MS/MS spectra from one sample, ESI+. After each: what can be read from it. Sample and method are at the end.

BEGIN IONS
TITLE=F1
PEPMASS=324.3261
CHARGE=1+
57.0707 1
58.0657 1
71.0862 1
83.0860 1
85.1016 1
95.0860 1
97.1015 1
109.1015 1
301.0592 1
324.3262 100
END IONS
Tentative composition C21H42NO+. tR 4.6 min.
Peak assignments: 57.0707 C4H9+ | 58.0657 C3H8N+ | 71.0862 C5H11+ | 83.0860 C6H11+ | 85.1016 C6H13+ | 95.0860 C7H11+ | 97.1015 C7H13+ | 109.1015 C8H13+ | 324.3262 C21H42NO+ precursor

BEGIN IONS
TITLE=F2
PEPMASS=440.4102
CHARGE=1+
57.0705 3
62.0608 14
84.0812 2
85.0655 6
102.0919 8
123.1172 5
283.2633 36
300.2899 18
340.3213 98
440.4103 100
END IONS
Ion formula C27H54NO3+; adduct and structure open. Likely class: Fatty Acyls. tR 4.5 min.
Peak assignments: 62.0608 C2H8NO+ | 85.0655 C5H9O+ | 102.0919 C5H12NO+ | 123.1172 C9H15+ | 283.2633 C18H35O2+ | 300.2899 C18H38NO2+ | 340.3213 C21H42NO2+ | 440.4103 C27H54NO3+ precursor

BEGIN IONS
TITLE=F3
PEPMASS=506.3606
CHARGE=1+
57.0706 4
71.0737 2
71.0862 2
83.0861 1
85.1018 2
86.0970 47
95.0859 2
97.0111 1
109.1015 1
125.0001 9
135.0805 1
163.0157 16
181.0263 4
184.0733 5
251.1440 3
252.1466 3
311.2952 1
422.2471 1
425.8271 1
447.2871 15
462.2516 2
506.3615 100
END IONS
Ion formula C26H53NO6P+; adduct and structure open. Likely class: Glycerophospholipids. tR 4.6 min.
Peak assignments: 57.0706 C4H9+ | 71.0862 C5H11+ | 85.1018 C6H13+ | 86.0970 C5H12N+ | 125.0001 C2H6O4P+ | 163.0157 C5H8O4P+ | 181.0263 C5H10O5P+ | 184.0733 C5H15NO4P+ | 251.1440 C18H19O+ | 447.2871 C23H44O6P+ (loss of C3H9N) | 506.3615 C26H53NO6P+ precursor

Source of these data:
Source: Danio rerio
MS platform: Thermo Q Exactive HF-X Orbitrap
Material: muscle
Genotype: wild type
Method: reversed phase C18, positive/negative switching, lipidomics
Time: 4 weeks
Sample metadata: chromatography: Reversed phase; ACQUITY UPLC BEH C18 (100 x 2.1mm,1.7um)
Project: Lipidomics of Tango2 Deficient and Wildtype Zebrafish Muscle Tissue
